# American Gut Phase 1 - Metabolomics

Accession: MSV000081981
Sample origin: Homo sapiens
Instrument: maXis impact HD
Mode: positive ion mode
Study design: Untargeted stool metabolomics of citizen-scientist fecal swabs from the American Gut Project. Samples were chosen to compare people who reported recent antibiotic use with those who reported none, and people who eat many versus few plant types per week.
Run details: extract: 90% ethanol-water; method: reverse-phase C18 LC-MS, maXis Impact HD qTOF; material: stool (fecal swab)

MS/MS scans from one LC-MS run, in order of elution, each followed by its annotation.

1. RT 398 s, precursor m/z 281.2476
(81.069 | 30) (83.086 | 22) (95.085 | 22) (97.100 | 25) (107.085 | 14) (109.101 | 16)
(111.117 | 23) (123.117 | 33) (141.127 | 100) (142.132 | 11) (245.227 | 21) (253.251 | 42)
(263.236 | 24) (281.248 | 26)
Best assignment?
Ion formula C18H33O2+; adduct and structure open. Estimated probability 1.00.
Fragment ions: 81.069 C6H9+ | 83.086 C6H11+ (C12H22O2 lost) | 95.085 C7H11+ (C11H22O2 lost) | 97.100 C7H13+ (C11H20O2 lost) | 107.085 C8H11+ (C10H22O2 lost) | 109.101 C8H13+ (C10H20O2 lost) | 111.117 C8H15+ (C10H18O2 lost) | 123.117 C9H15+ (C9H18O2 lost) | 141.127 C9H17O+ (C9H16O lost) | 245.227 C18H29+ (2 H2O lost) | 253.251 C17H33O+ (CO lost) | 263.236 C18H31O+ (H2O lost) | 281.248 precursor

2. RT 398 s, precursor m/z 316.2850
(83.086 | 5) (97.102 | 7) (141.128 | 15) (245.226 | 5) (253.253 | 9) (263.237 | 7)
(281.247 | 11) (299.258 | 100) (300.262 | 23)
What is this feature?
Ion formula C18H38NO3+; adduct and structure open. Estimated probability 1.00.
Fragment ions: 83.086 C6H11+ | 141.128 C9H17O+ (C9H21NO2 lost) | 245.226 C18H29+ (H9NO3 lost) | 253.253 C17H33O+ (CH5NO2 lost) | 263.237 C18H31O+ (2 H2O + NH3 lost) | 281.247 C18H33O2+ (H2O + NH3 lost) | 299.258 C18H35O3+ (NH3 lost)

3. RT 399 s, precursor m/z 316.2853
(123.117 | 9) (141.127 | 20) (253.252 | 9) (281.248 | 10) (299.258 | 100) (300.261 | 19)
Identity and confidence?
Likely formula C18H34O3 ([M+NH4]+, ion C18H38NO3+). Estimated probability 0.97.
Fragment ions: 123.117 C9H15+ (C9H23NO3 lost) | 141.127 C9H17O+ (C9H21NO2 lost) | 253.252 C17H33O+ (CH5NO2 lost) | 281.248 C18H33O2+ (H2O + NH3 lost) | 299.258 C18H35O3+ (NH3 lost)
Chance of each structure for C18H34O3 [M+NH4]+: 10-Oxooctadecanoic acid, CCCCCCCCC(=O)CCCCCCCCC(=O)O, p=28% | FA 18:1+1O, CCCCCCCCC1OC1CCCCCCCC(=O)O, p=5% | not listed, p=67%

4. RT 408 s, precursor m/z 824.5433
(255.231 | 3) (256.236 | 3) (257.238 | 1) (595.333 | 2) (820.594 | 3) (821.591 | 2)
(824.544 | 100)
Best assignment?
Unknown.

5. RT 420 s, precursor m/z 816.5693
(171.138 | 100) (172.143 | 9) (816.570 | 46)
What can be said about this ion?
Likely formula C40H78O15 ([M+NH4]+, ion C40H82NO15+). Estimated probability 0.97.
Fragment ions: 171.138 C10H19O2+ | 816.570 precursor
Chance of each structure for C40H78O15 [M+NH4]+: CCCCCCCC(=O)OCCOCCOCCOCCOCCOCCOCCOCCOCCOCCOCCOCCOC(=O)CCCCCCC, p=43% | CCCCCCCCCC(=O)OCCOCCOCCOCCOCCOCCOCCOCCOCCOCCOCCOCCOC(=O)CCCCC, p=12% | CCCCC(CC)C(=O)OCCOCCOCCOCCOCCOCCOCCOCCOCCOCCOCCOCCOC(=O)C(CC)CCCC, p=11% | CCCCCCCC(=O)OCCOCCOCCOCCOCCOCCOCCOCCOCCOCCOCCOCCOC(=O)C(CC)CCCC, p=9% | not listed, p=25%

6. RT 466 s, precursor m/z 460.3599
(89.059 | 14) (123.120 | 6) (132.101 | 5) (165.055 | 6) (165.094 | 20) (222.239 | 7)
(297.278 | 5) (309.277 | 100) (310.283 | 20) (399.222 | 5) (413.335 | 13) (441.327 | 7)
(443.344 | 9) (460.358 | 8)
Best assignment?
Not annotated.

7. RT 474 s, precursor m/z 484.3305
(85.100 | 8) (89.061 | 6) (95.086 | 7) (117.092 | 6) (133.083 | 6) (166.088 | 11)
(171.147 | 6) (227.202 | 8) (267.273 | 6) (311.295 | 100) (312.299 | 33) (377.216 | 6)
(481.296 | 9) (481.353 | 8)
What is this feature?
No confident match or formula.

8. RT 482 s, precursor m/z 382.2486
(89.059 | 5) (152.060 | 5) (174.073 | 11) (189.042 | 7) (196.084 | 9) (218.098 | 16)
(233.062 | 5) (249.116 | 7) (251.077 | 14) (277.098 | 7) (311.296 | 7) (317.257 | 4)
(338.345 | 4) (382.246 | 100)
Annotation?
Not annotated.

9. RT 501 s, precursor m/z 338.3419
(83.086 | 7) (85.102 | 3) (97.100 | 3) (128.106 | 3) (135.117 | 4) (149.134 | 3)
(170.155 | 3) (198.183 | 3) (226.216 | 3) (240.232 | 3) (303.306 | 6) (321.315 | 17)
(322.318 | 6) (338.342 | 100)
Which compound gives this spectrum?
Likely formula C22H43NO ([M+H]+, ion C22H44NO+). Estimated probability 0.97.
Fragment ions: 83.086 C6H11+ | 85.102 C6H13+ | 128.106 C7H14NO+ | 135.117 C10H15+ | 226.216 C14H28NO+ (C8H16 lost) | 240.232 C15H30NO+ (C7H14 lost) | 303.306 C22H39+ (H2O + NH3 lost) | 321.315 C22H41O+ (NH3 lost) | 338.342 precursor

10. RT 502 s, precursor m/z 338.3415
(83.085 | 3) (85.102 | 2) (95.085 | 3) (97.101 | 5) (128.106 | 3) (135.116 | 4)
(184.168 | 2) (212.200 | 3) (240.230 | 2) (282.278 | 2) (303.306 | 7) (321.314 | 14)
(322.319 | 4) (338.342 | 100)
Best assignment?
Likely formula C22H43NO ([M+H]+, ion C22H44NO+). Estimated probability 0.97.
Fragment ions: 83.085 C6H11+ | 85.102 C6H13+ | 95.085 C7H11+ | 97.101 C7H13+ | 128.106 C7H14NO+ | 135.116 C10H15+ | 212.200 C13H26NO+ (C9H18 lost) | 240.230 C15H30NO+ (C7H14 lost) | 282.278 C18H36NO+ (C4H8 lost) | 303.306 C22H39+ (H2O + NH3 lost) | 321.314 C22H41O+ (NH3 lost) | 338.342 precursor

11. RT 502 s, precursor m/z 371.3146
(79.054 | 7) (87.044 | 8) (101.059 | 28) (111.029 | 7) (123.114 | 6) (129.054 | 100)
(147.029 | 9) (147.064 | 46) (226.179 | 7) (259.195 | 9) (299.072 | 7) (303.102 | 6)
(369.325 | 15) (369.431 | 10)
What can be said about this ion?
Ion formula C22H43O4+; adduct and structure open. Estimated probability 0.99.
Fragment ions: 79.054 C6H7+ | 87.044 C4H7O2+ | 101.059 C5H9O2+ | 129.054 C6H9O3+ | 147.064 C6H11O4+

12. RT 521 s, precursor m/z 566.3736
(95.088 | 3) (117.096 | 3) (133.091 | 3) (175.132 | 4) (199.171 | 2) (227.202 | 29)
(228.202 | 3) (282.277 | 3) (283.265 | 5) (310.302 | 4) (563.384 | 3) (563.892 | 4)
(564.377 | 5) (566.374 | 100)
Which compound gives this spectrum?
Not annotated.

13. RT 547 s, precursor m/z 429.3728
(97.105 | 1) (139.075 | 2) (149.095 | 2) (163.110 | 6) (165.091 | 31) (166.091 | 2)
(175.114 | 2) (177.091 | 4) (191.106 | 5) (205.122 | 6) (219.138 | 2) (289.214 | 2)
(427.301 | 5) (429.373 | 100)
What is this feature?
Ion formula C29H49O2+; adduct and structure open. Estimated probability 0.99.
Fragment ions: 139.075 C8H11O2+ | 165.091 C10H13O2+ | 177.091 C11H13O2+ | 191.106 C12H15O2+ | 205.122 C13H17O2+ | 219.138 C14H19O2+ | 289.214 C19H29O2+ (C10H20 lost) | 429.373 precursor
Chance of each structure: Cc1c(C)c2c(c(C)c1O)C=CC(C)(CCCC(C)CCCC(C)CCCC(C)C)O2 as [M+H]+, p=12% | Tocopherylquinone, CC1=C(C)C(=O)C(CCC(C)(O)CCCC(C)CCCC(C)CCCC(C)C)=C(C)C1=O as [M+H-H2O]+, p=9% | Cc1c(C)c2c(c(C)c1O)CCC(C)(CCCC(C)CCCC(C)CCCC(C)(C)O)O2 as [M+H-H2O]+, p=4% | 13-hydroxy-alpha-tocopherol, Cc1c(C)c2c(c(C)c1O)CCC(C)(CCCC(C)CCCC(C)CCCC(C)CO)O2 as [M+H-H2O]+, p=3% | not listed, p=72%

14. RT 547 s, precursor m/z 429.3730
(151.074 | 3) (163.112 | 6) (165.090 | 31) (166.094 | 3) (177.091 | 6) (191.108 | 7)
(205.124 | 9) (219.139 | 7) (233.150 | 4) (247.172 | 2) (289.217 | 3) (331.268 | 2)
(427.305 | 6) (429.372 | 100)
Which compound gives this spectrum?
Ion formula C29H49O2+; adduct and structure open. Estimated probability 0.99.
Fragment ions: 151.074 C9H11O2+ | 163.112 C11H15O+ | 165.090 C10H13O2+ | 177.091 C11H13O2+ | 289.217 C19H29O2+ (C10H20 lost) | 429.372 precursor

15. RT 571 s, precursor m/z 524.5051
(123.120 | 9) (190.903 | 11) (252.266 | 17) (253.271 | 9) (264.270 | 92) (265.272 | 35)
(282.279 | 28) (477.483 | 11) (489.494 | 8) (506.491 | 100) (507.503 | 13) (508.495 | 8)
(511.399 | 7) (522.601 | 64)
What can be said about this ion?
[M+H]+ of Cer 18:1;O2/15:0, C33H65NO3 (rule-based lipid annotation).
Fragment ions: 264.270 C18H34N+ | 282.279 C18H36NO+ | 506.491 C33H64NO2+ (H2O lost)

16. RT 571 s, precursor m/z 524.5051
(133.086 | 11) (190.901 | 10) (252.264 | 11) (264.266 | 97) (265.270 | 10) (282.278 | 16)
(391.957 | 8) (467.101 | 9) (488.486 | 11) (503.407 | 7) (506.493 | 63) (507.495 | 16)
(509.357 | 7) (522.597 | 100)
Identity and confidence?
Head-group and chain ions give ceramide: Cer 18:1;O2/15:0, C33H65NO3, [M+H]+.
Fragment ions: 264.266 C18H34N+ | 282.278 C18H36NO+ | 506.493 C33H64NO2+ (H2O lost)

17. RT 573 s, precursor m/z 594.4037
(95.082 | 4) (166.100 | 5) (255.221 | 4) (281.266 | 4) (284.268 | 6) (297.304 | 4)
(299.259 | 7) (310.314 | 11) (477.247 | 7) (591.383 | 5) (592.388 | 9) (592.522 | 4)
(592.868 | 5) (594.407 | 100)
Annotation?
Not annotated.

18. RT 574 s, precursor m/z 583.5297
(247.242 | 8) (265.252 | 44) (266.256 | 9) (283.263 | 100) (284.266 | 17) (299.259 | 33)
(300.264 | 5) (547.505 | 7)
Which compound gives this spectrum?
Ion formula C36H71O5+; adduct and structure open. Class: Fatty Acyls. Estimated probability 0.99.
Fragment ions: 247.242 C18H31+ | 265.252 C18H33O+ | 283.263 C18H35O2+ | 299.259 C18H35O3+ | 547.505 C36H67O3+ (2 H2O lost)

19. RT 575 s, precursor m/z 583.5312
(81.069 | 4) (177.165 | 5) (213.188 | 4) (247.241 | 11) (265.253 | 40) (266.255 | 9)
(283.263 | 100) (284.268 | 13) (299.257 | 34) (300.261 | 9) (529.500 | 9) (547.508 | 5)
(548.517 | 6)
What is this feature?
Likely formula C36H70O5 ([M+H]+, ion C36H71O5+). Estimated probability 0.96.
Fragment ions: 81.069 C6H9+ | 247.241 C18H31+ | 265.253 C18H33O+ | 283.263 C18H35O2+ | 299.257 C18H35O3+ | 529.500 C36H65O2+ (3 H2O lost) | 547.508 C36H67O3+ (2 H2O lost)
Chance of each structure for C36H70O5 [M+H]+: 12-(12-hydroxyoctadecanoyloxy)octadecanoic acid, CCCCCCC(O)CCCCCCCCCCC(=O)OC(CCCCCC)CCCCCCCCCCC(=O)O, p=13% | 12-(7-hydroxyoctadecanoyloxy)octadecanoic acid, CCCCCCCCCCCC(O)CCCCCC(=O)OC(CCCCCC)CCCCCCCCCCC(=O)O, p=6% | not listed, p=81%

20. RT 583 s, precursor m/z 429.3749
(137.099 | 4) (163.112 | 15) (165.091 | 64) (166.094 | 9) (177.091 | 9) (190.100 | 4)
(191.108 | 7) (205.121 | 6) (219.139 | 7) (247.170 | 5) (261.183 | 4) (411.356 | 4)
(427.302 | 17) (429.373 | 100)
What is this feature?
Ion formula C29H49O2+; adduct and structure open. Class: Prenol lipids. Estimated probability 0.96.
Fragment ions: 163.112 C11H15O+ | 165.091 C10H13O2+ | 177.091 C11H13O2+ | 205.121 C13H17O2+ | 219.139 C14H19O2+ | 247.170 C16H23O2+ (C13H26 lost) | 261.183 C17H25O2+ (C12H24 lost) | 429.373 precursor
Chance of each structure for C29H48O2 [M+H]+: C=C(C)CCCC(C)CCCC(C)CCCC1(C)CCc2c(C)c(O)c(C)c(C)c2O1, p=30% | C=C(C)C(CCC(C)CCCC(C)C)CCC1(C)CCc2c(C)c(O)c(C)c(C)c2O1, p=3% | not listed, p=67%
